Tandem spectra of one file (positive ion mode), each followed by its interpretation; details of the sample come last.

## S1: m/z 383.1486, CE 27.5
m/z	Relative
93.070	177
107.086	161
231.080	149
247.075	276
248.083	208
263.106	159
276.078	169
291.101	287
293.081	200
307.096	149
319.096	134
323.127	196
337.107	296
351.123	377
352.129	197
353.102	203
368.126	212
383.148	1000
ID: Ion formula C22H23O6+; adduct and structure open.
Peaks: 93.070 = C7H9+ | 107.086 = C8H11+ | 231.080 = C17H11O+ loss of C5H12O5 | 247.075 = C17H11O2+ loss of C5H12O4 | 248.083 = C17H12O2+• | 263.106 = C18H15O2+ loss of C4H8O4 | 276.078 = C18H12O3+• | 293.081 = C18H13O4+ loss of C4H10O2 | 307.096 = C19H15O4+ loss of C3H8O2 | 319.096 = C20H15O4+ loss of C2H8O2 | 323.127 = C20H19O4+ loss of C2H4O2 | 337.107 = C20H17O5+ loss of C2H6O | 351.123 = C21H19O5+ loss of CH4O | 353.102 = C20H17O6+ loss of C2H6 | 368.126 = C21H20O6+• | 383.148 = C22H23O6+ precursor

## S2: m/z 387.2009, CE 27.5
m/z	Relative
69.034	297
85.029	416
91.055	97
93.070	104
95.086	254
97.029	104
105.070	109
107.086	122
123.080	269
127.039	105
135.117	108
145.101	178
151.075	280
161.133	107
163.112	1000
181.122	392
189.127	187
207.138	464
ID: Ion formula C19H31O8+; adduct and structure open.
Peaks: 69.034 = C4H5O+ | 85.029 = C4H5O2+ | 91.055 = C7H7+ | 93.070 = C7H9+ | 95.086 = C7H11+ | 97.029 = C5H5O2+ | 105.070 = C8H9+ | 107.086 = C8H11+ | 123.080 = C8H11O+ | 127.039 = C6H7O3+ | 135.117 = C10H15+ | 145.101 = C11H13+ | 151.075 = C9H11O2+ | 161.133 = C12H17+ | 163.112 = C11H15O+ | 181.122 = C11H17O2+ | 189.127 = C13H17O+ loss of C6H14O7 | 207.138 = C13H19O2+ loss of C6H12O6

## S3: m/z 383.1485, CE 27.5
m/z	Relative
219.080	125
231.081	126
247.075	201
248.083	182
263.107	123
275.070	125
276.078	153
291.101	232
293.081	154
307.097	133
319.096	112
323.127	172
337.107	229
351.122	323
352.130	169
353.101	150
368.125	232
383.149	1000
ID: Ion formula C22H23O6+; adduct and structure open.
Peaks: 219.080 = C16H11O+ loss of C6H12O5 | 231.081 = C17H11O+ loss of C5H12O5 | 247.075 = C17H11O2+ loss of C5H12O4 | 248.083 = C17H12O2+• | 263.107 = C18H15O2+ loss of C4H8O4 | 276.078 = C18H12O3+• | 291.101 = C19H15O3+ loss of C3H8O3 | 293.081 = C18H13O4+ loss of C4H10O2 | 307.097 = C19H15O4+ loss of C3H8O2 | 319.096 = C20H15O4+ loss of C2H8O2 | 337.107 = C20H17O5+ loss of C2H6O | 351.122 = C21H19O5+ loss of CH4O | 352.130 = C21H20O5+• | 368.125 = C21H20O6+• | 383.149 = C22H23O6+ precursor

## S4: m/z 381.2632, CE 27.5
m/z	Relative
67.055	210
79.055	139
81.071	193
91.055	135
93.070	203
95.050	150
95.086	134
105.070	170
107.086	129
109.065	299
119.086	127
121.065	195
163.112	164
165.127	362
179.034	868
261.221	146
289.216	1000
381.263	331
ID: Ion formula C22H37O5+; adduct and structure open.
Peaks: 67.055 = C5H7+ | 79.055 = C6H7+ | 81.071 = C6H9+ | 91.055 = C7H7+ | 93.070 = C7H9+ | 95.050 = C6H7O+ | 95.086 = C7H11+ | 105.070 = C8H9+ | 107.086 = C8H11+ | 109.065 = C7H9O+ | 119.086 = C9H11+ | 121.065 = C8H9O+ | 163.112 = C11H15O+ | 165.127 = C11H17O+ | 179.034 = C9H7O4+ | 261.221 = C18H29O+ loss of C4H8O4 | 289.216 = C19H29O2+ loss of C3H8O3 | 381.263 = C22H37O5+ precursor

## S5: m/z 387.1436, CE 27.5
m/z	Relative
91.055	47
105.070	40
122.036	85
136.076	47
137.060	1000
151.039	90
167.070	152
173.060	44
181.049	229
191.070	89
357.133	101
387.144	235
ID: Ion formula C21H23O7+; adduct and structure open.
Peaks: 91.055 = C7H7+ | 105.070 = C8H9+ | 137.060 = C8H9O2+ | 151.039 = C8H7O3+ | 167.070 = C9H11O3+ | 173.060 = C11H9O2+ | 181.049 = C9H9O4+ | 191.070 = C11H11O3+ loss of C10H12O4 | 357.133 = C20H21O6+ loss of CH2O | 387.144 = C21H23O7+ precursor

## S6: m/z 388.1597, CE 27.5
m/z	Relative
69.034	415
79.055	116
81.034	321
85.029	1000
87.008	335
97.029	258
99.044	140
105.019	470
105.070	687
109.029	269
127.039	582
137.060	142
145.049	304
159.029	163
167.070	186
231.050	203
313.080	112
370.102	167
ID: C17H26NO9+; most likely C17H22O9 as [M+NH4]+. No structure assigned. Class: Organooxygen compounds.
Ranked candidates for C17H22O9 [M+NH4]+: 0.15 O=C(O)CC(=O)OCC1OC(OCCc2ccccc2)C(O)C(O)C1O (in silico) | 0.85 none of these
Peaks: 69.034 = C4H5O+ | 79.055 = C6H7+ | 81.034 = C5H5O+ | 85.029 = C4H5O2+ | 87.008 = C3H3O3+ | 97.029 = C5H5O2+ | 99.044 = C5H7O2+ | 105.019 = C3H5O4+ | 105.070 = C8H9+ | 109.029 = C6H5O2+ | 127.039 = C6H7O3+ | 137.060 = C8H9O2+ | 145.049 = C6H9O4+ | 159.029 = C6H7O5+ | 167.070 = C9H11O3+ | 231.050 = C9H11O7+ loss of C8H15NO2 | 313.080 = C13H15NO8+•

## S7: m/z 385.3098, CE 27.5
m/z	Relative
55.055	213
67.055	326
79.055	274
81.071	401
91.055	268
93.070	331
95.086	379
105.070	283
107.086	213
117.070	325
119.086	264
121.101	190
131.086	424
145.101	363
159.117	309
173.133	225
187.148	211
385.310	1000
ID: Ion formula C26H41O2+; adduct and structure open. Class: Steroids and steroid derivatives.
Peaks: 55.055 = C4H7+ | 67.055 = C5H7+ | 79.055 = C6H7+ | 81.071 = C6H9+ | 91.055 = C7H7+ | 93.070 = C7H9+ | 95.086 = C7H11+ | 105.070 = C8H9+ | 107.086 = C8H11+ | 117.070 = C9H9+ | 119.086 = C9H11+ | 121.101 = C9H13+ | 131.086 = C10H11+ | 145.101 = C11H13+ | 159.117 = C12H15+ | 173.133 = C13H17+ | 187.148 = C14H19+ loss of C12H22O2 | 385.310 = C26H41O2+ precursor

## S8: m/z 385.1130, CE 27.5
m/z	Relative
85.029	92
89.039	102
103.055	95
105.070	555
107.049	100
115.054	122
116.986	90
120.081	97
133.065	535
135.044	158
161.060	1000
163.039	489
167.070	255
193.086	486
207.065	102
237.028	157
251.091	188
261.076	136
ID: C17H21O10+; most likely C17H20O10 as [M+H]+. No structure assigned.
Peaks: 85.029 = C4H5O2+ | 89.039 = C7H5+ | 103.055 = C8H7+ | 105.070 = C8H9+ | 107.049 = C7H7O+ | 115.054 = C9H7+ | 133.065 = C9H9O+ | 135.044 = C8H7O2+ | 161.060 = C10H9O2+ | 163.039 = C9H7O3+ | 167.070 = C9H11O3+ | 193.086 = C11H13O3+ loss of C6H8O7 | 207.065 = C11H11O4+ loss of C6H10O6 | 251.091 = C13H15O5+ loss of C4H6O5 | 261.076 = C14H13O5+ loss of C3H8O5

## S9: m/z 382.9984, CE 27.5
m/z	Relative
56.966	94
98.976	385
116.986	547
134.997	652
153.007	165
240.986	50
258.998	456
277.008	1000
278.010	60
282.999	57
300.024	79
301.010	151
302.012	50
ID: Unknown.

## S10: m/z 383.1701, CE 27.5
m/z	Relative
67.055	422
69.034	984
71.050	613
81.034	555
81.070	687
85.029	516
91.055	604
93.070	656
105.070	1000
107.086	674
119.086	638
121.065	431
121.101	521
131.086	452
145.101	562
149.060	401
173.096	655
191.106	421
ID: Ion formula C19H27O8+; adduct and structure open.
Peaks: 67.055 = C5H7+ | 69.034 = C4H5O+ | 71.050 = C4H7O+ | 81.034 = C5H5O+ | 81.070 = C6H9+ | 85.029 = C4H5O2+ | 91.055 = C7H7+ | 93.070 = C7H9+ | 105.070 = C8H9+ | 107.086 = C8H11+ | 119.086 = C9H11+ | 121.065 = C8H9O+ | 121.101 = C9H13+ | 131.086 = C10H11+ | 145.101 = C11H13+ | 149.060 = C9H9O2+ | 173.096 = C12H13O+ | 191.106 = C12H15O2+ loss of C7H12O6

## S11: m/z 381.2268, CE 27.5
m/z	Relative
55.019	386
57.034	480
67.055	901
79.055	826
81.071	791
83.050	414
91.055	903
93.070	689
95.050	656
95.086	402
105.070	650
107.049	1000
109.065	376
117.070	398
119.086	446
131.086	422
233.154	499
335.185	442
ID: Ion formula C21H33O6+; adduct and structure open.
Peaks: 55.019 = C3H3O+ | 57.034 = C3H5O+ | 67.055 = C5H7+ | 79.055 = C6H7+ | 81.071 = C6H9+ | 83.050 = C5H7O+ | 91.055 = C7H7+ | 93.070 = C7H9+ | 95.050 = C6H7O+ | 95.086 = C7H11+ | 105.070 = C8H9+ | 107.049 = C7H7O+ | 109.065 = C7H9O+ | 117.070 = C9H9+ | 119.086 = C9H11+ | 131.086 = C10H11+ | 233.154 = C15H21O2+ loss of C6H12O4 | 335.185 = C19H27O5+ loss of C2H6O

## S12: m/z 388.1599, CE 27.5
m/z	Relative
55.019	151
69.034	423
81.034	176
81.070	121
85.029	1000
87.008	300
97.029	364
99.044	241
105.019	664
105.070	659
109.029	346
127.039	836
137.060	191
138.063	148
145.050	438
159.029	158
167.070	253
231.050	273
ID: C17H26NO9+; most likely C17H22O9 as [M+NH4]+. No structure assigned. Class: Organooxygen compounds.
Ranked candidates for C17H22O9 [M+NH4]+: 0.15 O=C(O)CC(=O)OCC1OC(OCCc2ccccc2)C(O)C(O)C1O (in silico) | 0.85 none of these
Peaks: 55.019 = C3H3O+ | 69.034 = C4H5O+ | 81.034 = C5H5O+ | 81.070 = C6H9+ | 85.029 = C4H5O2+ | 87.008 = C3H3O3+ | 97.029 = C5H5O2+ | 99.044 = C5H7O2+ | 105.019 = C3H5O4+ | 105.070 = C8H9+ | 109.029 = C6H5O2+ | 127.039 = C6H7O3+ | 137.060 = C8H9O2+ | 145.050 = C6H9O4+ | 159.029 = C6H7O5+ | 167.070 = C9H11O3+ | 231.050 = C9H11O7+ loss of C8H15NO2

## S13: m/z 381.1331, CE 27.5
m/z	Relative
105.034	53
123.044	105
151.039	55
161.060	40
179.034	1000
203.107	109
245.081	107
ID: Ion formula probably C22H21O6+.
Peaks: 105.034 = C7H5O+ | 123.044 = C7H7O2+ | 151.039 = C8H7O3+ | 161.060 = C10H9O2+ | 179.034 = C9H7O4+ | 203.107 = C13H15O2+ loss of C9H6O4 | 245.081 = C14H13O4+ loss of C8H8O2

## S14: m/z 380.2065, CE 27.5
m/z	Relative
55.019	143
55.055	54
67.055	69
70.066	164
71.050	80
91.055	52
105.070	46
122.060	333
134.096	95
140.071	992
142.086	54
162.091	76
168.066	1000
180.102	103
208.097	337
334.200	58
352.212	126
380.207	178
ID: C20H30NO6+; most likely C20H29NO6 as [M+H]+. No structure assigned.
Peaks: 55.019 = C3H3O+ | 55.055 = C4H7+ | 67.055 = C5H7+ | 70.066 = C4H8N+ | 71.050 = C4H7O+ | 91.055 = C7H7+ | 105.070 = C8H9+ | 122.060 = C7H8NO+ | 134.096 = C9H12N+ | 140.071 = C7H10NO2+ | 142.086 = C7H12NO2+ | 162.091 = C10H12NO+ | 168.066 = C8H10NO3+ | 180.102 = C10H14NO2+ | 208.097 = C11H14NO3+ loss of C9H16O3 | 352.212 = C19H30NO5+ loss of CO | 380.207 = C20H30NO6+ precursor

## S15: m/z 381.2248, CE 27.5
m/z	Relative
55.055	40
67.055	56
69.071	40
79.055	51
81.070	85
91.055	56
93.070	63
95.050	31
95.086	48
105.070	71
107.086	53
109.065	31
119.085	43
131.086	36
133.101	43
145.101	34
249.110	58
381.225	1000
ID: Formula C19H34O6 ([M+Na]+), rings plus double bonds: 3. No structure assigned.
Peaks: 55.055 = C4H7+ | 67.055 = C5H7+ | 69.071 = C5H9+ | 79.055 = C6H7+ | 81.070 = C6H9+ | 91.055 = C7H7+ | 93.070 = C7H9+ | 95.050 = C6H7O+ | 95.086 = C7H11+ | 105.070 = C8H9+ | 107.086 = C8H11+ | 109.065 = C7H9O+ | 119.085 = C9H11+ | 131.086 = C10H11+ | 133.101 = C10H13+ | 145.101 = C11H13+ | 249.110 = C12H18NaO4+ loss of C7H16O2 | 381.225 = C19H34NaO6+ precursor

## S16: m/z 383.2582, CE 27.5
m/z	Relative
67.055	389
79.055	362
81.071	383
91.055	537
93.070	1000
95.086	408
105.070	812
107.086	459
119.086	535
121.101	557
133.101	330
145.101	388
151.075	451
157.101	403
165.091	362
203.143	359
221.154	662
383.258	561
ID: C25H35O3+; most likely C25H34O3 as [M+H]+. No structure assigned. Class: Prenol lipids.
Ranked candidates for C25H34O3 [M+H]+: 0.25 5,6-epoxy-3-hydroxy-5,6-dihydro-12'-apo-beta-caroten-12'-al, CC(C=O)=CC=CC=C(C)C=CC=C(C)C=CC12OC1(C)CC(O)CC2(C)C | 0.04 CC(C=O)=CC=CC=C(C)C=CC=C(C)C=C=C1C(C)(C)CC(O)CC1(C)O | 0.03 CC(C=CC=C(C)C=CC1=C(C)C(=O)C(O)CC1(C)C)=CC=CC=C(C)CO (in silico) | 0.68 none of these
Peaks: 67.055 = C5H7+ | 79.055 = C6H7+ | 81.071 = C6H9+ | 91.055 = C7H7+ | 93.070 = C7H9+ | 95.086 = C7H11+ | 105.070 = C8H9+ | 107.086 = C8H11+ | 119.086 = C9H11+ | 121.101 = C9H13+ | 133.101 = C10H13+ | 145.101 = C11H13+ | 151.075 = C9H11O2+ | 157.101 = C12H13+ | 165.091 = C10H13O2+ | 203.143 = C14H19O+ loss of C11H16O2 | 221.154 = C14H21O2+ loss of C11H14O | 383.258 = C25H35O3+ precursor

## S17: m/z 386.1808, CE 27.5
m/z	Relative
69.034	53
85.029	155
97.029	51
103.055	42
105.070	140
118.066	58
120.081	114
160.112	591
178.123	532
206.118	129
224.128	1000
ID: C18H28NO8+; most likely C18H27NO8 as [M+H]+. No structure assigned. Class: Carboxylic acids and derivatives.
Ranked candidates for C18H27NO8 [M+H]+: 0.21 CC(CNC(Cc1ccccc1)C(=O)O)OC1OC(CO)C(O)C(O)C1O (in silico) | 0.79 none of these
Peaks: 69.034 = C4H5O+ | 85.029 = C4H5O2+ | 97.029 = C5H5O2+ | 103.055 = C8H7+ | 105.070 = C8H9+ | 118.066 = C8H8N+ | 120.081 = C8H10N+ | 160.112 = C11H14N+ | 178.123 = C11H16NO+ | 206.118 = C12H16NO2+ loss of C6H12O6 | 224.128 = C12H18NO3+ loss of C6H10O5

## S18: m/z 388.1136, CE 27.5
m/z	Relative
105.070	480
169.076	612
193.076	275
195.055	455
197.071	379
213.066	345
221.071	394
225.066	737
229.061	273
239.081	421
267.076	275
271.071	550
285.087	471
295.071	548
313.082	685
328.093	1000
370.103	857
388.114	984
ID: C18H18N3O7+; most likely C18H17N3O7 as [M+H]+. No structure assigned.
Peaks: 105.070 = C8H9+ | 169.076 = C11H9N2+ | 193.076 = C13H9N2+ loss of C5H9NO7 | 195.055 = C12H7N2O+ loss of C6H11NO6 | 197.071 = C12H9N2O+ loss of C6H9NO6 | 213.066 = C12H9N2O2+ loss of C6H9NO5 | 221.071 = C14H9N2O+ loss of C4H9NO6 | 225.066 = C13H9N2O2+ loss of C5H9NO5 | 229.061 = C12H9N2O3+ loss of C6H9NO4 | 239.081 = C14H11N2O2+ loss of C4H7NO5 | 267.076 = C15H11N2O3+ loss of C3H7NO4 | 271.071 = C14H11N2O4+ loss of C4H7NO3 | 285.087 = C15H13N2O4+ loss of C3H5NO3 | 295.071 = C16H11N2O4+ loss of C2H7NO3 | 313.082 = C16H13N2O5+ loss of C2H5NO2 | 328.093 = C16H14N3O5+ loss of C2H4O2 | 370.103 = C18H16N3O6+ loss of H2O | 388.114 = C18H18N3O7+ precursor

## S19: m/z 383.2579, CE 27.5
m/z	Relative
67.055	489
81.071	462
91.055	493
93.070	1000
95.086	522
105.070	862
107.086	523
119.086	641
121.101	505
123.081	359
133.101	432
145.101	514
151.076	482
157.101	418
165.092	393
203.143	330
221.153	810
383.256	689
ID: C25H35O3+; most likely C25H34O3 as [M+H]+. No structure assigned. Class: Prenol lipids.
Ranked candidates for C25H34O3 [M+H]+: 0.25 5,6-epoxy-3-hydroxy-5,6-dihydro-12'-apo-beta-caroten-12'-al, CC(C=O)=CC=CC=C(C)C=CC=C(C)C=CC12OC1(C)CC(O)CC2(C)C | 0.04 CC(C=O)=CC=CC=C(C)C=CC=C(C)C=C=C1C(C)(C)CC(O)CC1(C)O | 0.03 CC(C=CC=C(C)C=CC1=C(C)C(=O)C(O)CC1(C)C)=CC=CC=C(C)CO (in silico) | 0.68 none of these
Peaks: 67.055 = C5H7+ | 81.071 = C6H9+ | 91.055 = C7H7+ | 93.070 = C7H9+ | 95.086 = C7H11+ | 105.070 = C8H9+ | 107.086 = C8H11+ | 119.086 = C9H11+ | 121.101 = C9H13+ | 123.081 = C8H11O+ | 133.101 = C10H13+ | 145.101 = C11H13+ | 151.076 = C9H11O2+ | 157.101 = C12H13+ | 165.092 = C10H13O2+ | 203.143 = C14H19O+ loss of C11H16O2 | 221.153 = C14H21O2+ loss of C11H14O | 383.256 = C25H35O3+ precursor

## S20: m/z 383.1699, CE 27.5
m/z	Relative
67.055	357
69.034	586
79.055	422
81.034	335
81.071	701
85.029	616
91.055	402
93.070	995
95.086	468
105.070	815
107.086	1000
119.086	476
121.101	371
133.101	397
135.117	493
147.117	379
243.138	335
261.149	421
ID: Ion formula C19H27O8+; adduct and structure open.
Peaks: 67.055 = C5H7+ | 69.034 = C4H5O+ | 79.055 = C6H7+ | 81.034 = C5H5O+ | 81.071 = C6H9+ | 85.029 = C4H5O2+ | 91.055 = C7H7+ | 93.070 = C7H9+ | 95.086 = C7H11+ | 105.070 = C8H9+ | 107.086 = C8H11+ | 119.086 = C9H11+ | 121.101 = C9H13+ | 133.101 = C10H13+ | 135.117 = C10H15+ | 147.117 = C11H15+ | 243.138 = C16H19O2+ loss of C3H8O6 | 261.149 = C16H21O3+ loss of C3H6O5

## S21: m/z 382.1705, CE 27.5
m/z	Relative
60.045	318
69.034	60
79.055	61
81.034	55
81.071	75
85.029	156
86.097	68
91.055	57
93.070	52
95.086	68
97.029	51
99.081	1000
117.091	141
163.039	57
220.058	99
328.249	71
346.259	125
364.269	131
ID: Ion formula C15H28NO10+; adduct and structure open.
Peaks: 69.034 = C4H5O+ | 79.055 = C6H7+ | 81.034 = C5H5O+ | 81.071 = C6H9+ | 85.029 = C4H5O2+ | 91.055 = C7H7+ | 93.070 = C7H9+ | 95.086 = C7H11+ | 97.029 = C5H5O2+ | 99.081 = C6H11O+ | 117.091 = C6H13O2+ | 163.039 = C9H7O3+

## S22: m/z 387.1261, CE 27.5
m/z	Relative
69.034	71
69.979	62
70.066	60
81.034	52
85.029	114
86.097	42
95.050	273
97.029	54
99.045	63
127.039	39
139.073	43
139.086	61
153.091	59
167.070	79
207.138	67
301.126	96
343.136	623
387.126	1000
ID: C15H24NaO10+; most likely C15H24O10 as [M+Na]+. No structure assigned.
Peaks: 69.034 = C4H5O+ | 81.034 = C5H5O+ | 85.029 = C4H5O2+ | 95.050 = C6H7O+ | 97.029 = C5H5O2+ | 99.045 = C5H7O2+ | 127.039 = C6H7O3+ | 139.073 = C6H12NaO2+ | 153.091 = C9H13O2+ | 167.070 = C9H11O3+ | 207.138 = C13H19O2+ loss of C2H5NaO8 | 301.126 = C12H22NaO7+ loss of C3H2O3 | 343.136 = C14H24NaO8+ loss of CO2 | 387.126 = C15H24NaO10+ precursor

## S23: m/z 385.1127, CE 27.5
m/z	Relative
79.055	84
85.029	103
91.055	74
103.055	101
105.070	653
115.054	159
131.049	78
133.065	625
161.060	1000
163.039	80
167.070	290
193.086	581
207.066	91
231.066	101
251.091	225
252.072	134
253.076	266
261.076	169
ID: C17H21O10+; most likely C17H20O10 as [M+H]+. No structure assigned.
Peaks: 79.055 = C6H7+ | 85.029 = C4H5O2+ | 91.055 = C7H7+ | 103.055 = C8H7+ | 105.070 = C8H9+ | 115.054 = C9H7+ | 131.049 = C9H7O+ | 133.065 = C9H9O+ | 161.060 = C10H9O2+ | 163.039 = C9H7O3+ | 167.070 = C9H11O3+ | 193.086 = C11H13O3+ loss of C6H8O7 | 207.066 = C11H11O4+ loss of C6H10O6 | 231.066 = C13H11O4+ loss of C4H10O6 | 251.091 = C13H15O5+ loss of C4H6O5 | 261.076 = C14H13O5+ loss of C3H8O5

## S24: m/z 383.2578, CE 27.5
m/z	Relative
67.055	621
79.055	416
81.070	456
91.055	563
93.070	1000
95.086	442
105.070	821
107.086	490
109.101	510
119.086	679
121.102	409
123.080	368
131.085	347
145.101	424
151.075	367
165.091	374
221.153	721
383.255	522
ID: No annotation.

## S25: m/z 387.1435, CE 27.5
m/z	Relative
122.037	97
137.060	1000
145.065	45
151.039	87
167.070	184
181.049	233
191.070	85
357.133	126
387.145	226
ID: Ion formula C21H23O7+; adduct and structure open.
Peaks: 137.060 = C8H9O2+ | 145.065 = C10H9O+ | 151.039 = C8H7O3+ | 167.070 = C9H11O3+ | 181.049 = C9H9O4+ | 191.070 = C11H11O3+ loss of C10H12O4 | 357.133 = C20H21O6+ loss of CH2O | 387.145 = C21H23O7+ precursor

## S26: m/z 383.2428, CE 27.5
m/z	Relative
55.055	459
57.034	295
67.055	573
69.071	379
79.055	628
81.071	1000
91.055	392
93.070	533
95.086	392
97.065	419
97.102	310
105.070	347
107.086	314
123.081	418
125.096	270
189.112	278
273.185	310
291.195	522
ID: Ion formula C21H35O6+; adduct and structure open.
Peaks: 55.055 = C4H7+ | 57.034 = C3H5O+ | 67.055 = C5H7+ | 69.071 = C5H9+ | 79.055 = C6H7+ | 81.071 = C6H9+ | 91.055 = C7H7+ | 93.070 = C7H9+ | 95.086 = C7H11+ | 97.065 = C6H9O+ | 97.102 = C7H13+ | 105.070 = C8H9+ | 107.086 = C8H11+ | 123.081 = C8H11O+ | 125.096 = C8H13O+ | 189.112 = C9H17O4+ loss of C12H18O2 | 273.185 = C18H25O2+ loss of C3H10O4 | 291.195 = C18H27O3+ loss of C3H8O3

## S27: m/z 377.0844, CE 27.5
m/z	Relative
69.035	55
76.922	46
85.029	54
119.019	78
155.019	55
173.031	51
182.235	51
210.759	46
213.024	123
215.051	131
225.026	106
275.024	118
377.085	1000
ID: Not annotated.

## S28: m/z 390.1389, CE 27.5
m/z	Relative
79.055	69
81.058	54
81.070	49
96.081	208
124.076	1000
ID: Ion formula C16H24NO10+; adduct and structure open.
Peaks: 79.055 = C6H7+ | 81.070 = C6H9+ | 96.081 = C6H10N+ | 124.076 = C7H10NO+

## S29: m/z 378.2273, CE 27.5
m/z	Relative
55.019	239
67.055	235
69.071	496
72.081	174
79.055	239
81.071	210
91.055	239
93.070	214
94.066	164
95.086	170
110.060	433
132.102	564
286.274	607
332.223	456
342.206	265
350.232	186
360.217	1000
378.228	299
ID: Ion formula C21H32NO5+; adduct and structure open.
Peaks: 55.019 = C3H3O+ | 67.055 = C5H7+ | 69.071 = C5H9+ | 72.081 = C4H10N+ | 79.055 = C6H7+ | 81.071 = C6H9+ | 91.055 = C7H7+ | 93.070 = C7H9+ | 94.066 = C6H8N+ | 95.086 = C7H11+ | 110.060 = C6H8NO+ | 132.102 = C6H14NO2+ | 332.223 = C20H30NO3+ loss of CH2O2 | 342.206 = C21H28NO3+ loss of 2 H2O | 360.217 = C21H30NO4+ loss of H2O | 378.228 = C21H32NO5+ precursor

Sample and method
Source given for the study: Morus alba
MS platform: Q Exactive
Data set: Reference metabolome of Morus alba, several tissues, redundant spectra removed
